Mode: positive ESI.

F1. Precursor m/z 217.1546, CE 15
intense [over 30%]: [116.071 [C5H10NO2+] / 130.087 [C6H12NO2+ loss of C4H9NO] / 130.124 [C7H16NO+ loss of C3H5NO2] / 157.099 / 158.082 [C7H12NO3+ loss of C3H9N] / 158.092 / 159.085 / 217.155 [precursor]]
moderate [10 to 30%]: [112.076 [C6H10NO+] / 114.128 [C7H16N+]]
Result: C10H21N2O3+; most likely C10H20N2O3 as [M+H]+. No structure assigned. Likely class: Carboxylic acids and derivatives. Estimated probability 0.90. RT = 47 s.
Structure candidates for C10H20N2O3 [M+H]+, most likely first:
- 0.21 CC(=O)NC(CCCNC(C)C)C(=O)O (in silico)
- 0.79 none of these

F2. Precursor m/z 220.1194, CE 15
intense [over 30%]: [119.036 [C5H3N4+] / 136.062 [C5H6N5+ loss of C5H8O] / 148.062 [C6H6N5+ loss of C4H8O] / 202.110 [C10H12N5+ loss of H2O] / 220.119 [precursor]]
moderate [10 to 30%]: [133.052 [C6H5N4+ loss of C4H9NO] / 149.060 / 149.068 / 176.094 [C8H10N5+ loss of C2H4O] / 185.081 [C10H9N4+ loss of H2O + NH3]]
Result: [M+H]+ of C10H13N5O: Zeatin, CC(=CCNc1nc[nH]c2ncnc1-2)CO, or an isomer much like it. Likely class: Imidazopyrimidines. Estimated probability 0.93. RT = 60 s.
Structure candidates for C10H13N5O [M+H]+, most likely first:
- 0.45 Zeatin, CC(=CCNc1nc[nH]c2ncnc1-2)CO
- 0.25 3-[(7H-purin-6-ylamino)methyl]cyclobutan-1-ol, OC1CC(CNc2ncnc3nc[nH]c23)C1
- 0.04 CC1(C)OC1CNc1ncnc2nc[nH]c12 (in silico)
- 0.26 none of these

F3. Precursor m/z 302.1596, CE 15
intense [over 30%]: [129.055 [C6H9O3+] / 302.160 [precursor]]
moderate [10 to 30%]: [101.061 [C5H9O2+] / 113.061 [C6H9O2+] / 141.019 [C6H5O4+]]
faint [up to 10%]: [110.075 / 111.043 [C6H7O2+] / 127.040 [C6H7O3+] / 144.103 [C7H14NO2+] / 197.081 [C10H13O4+]]
Result: Composition C14H24NO6+; not identified further. Estimated probability 0.97. RT = 108 s

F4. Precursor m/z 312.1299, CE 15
intense [over 30%]: [180.088 [C7H10N5O+]]
faint [up to 10%]: [110.036 [C4H4N3O+] / 135.032 / 136.032 / 136.076 / 137.082 / 140.072 / 153.055 / 165.064 / 181.091]
Result: Formula C12H17N5O5, ion [M+H]+. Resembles N2,N2-Dimethylguanosine (c12[nH]c(N(C)C)nc(=O)c1ncn2C1OC(CO)C(O)C1O) but not peak for peak; possibly an isomer. Class: Nucleosides, nucleotides, and analogues > Purine nucleosides. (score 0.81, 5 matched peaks). RT = 113 s

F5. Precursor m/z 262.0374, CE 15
intense [over 30%]: [119.048 [C8H7O+] / 136.076 [C8H10NO+]]
moderate [10 to 30%]: [118.066 [C8H8N+] / 123.046 / 132.906 / 147.043 / 180.959 / 191.000 [C6H7O5S+ loss of C3H5NO] / 205.978 / 244.081]
Result: Composition C9H12NO6S+; not identified further. Likely class: Carboxylic acids and derivatives. Estimated probability 0.95. RT = 70 s.
Structure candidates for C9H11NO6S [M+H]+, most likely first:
- 0.43 tyrosine O-sulfate, NC(Cc1ccc(OS(=O)(=O)O)cc1)C(=O)O
- 0.09 N-sulfotyrosine, O=C(O)C(Cc1ccc(O)cc1)NS(=O)(=O)O
- 0.06 2-amino-3-(2-sulfooxyphenyl)propanoic acid, NC(Cc1ccccc1OS(=O)(=O)O)C(=O)O
- 0.42 none of these

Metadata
Instrument: Waters SYNAPT G2-S
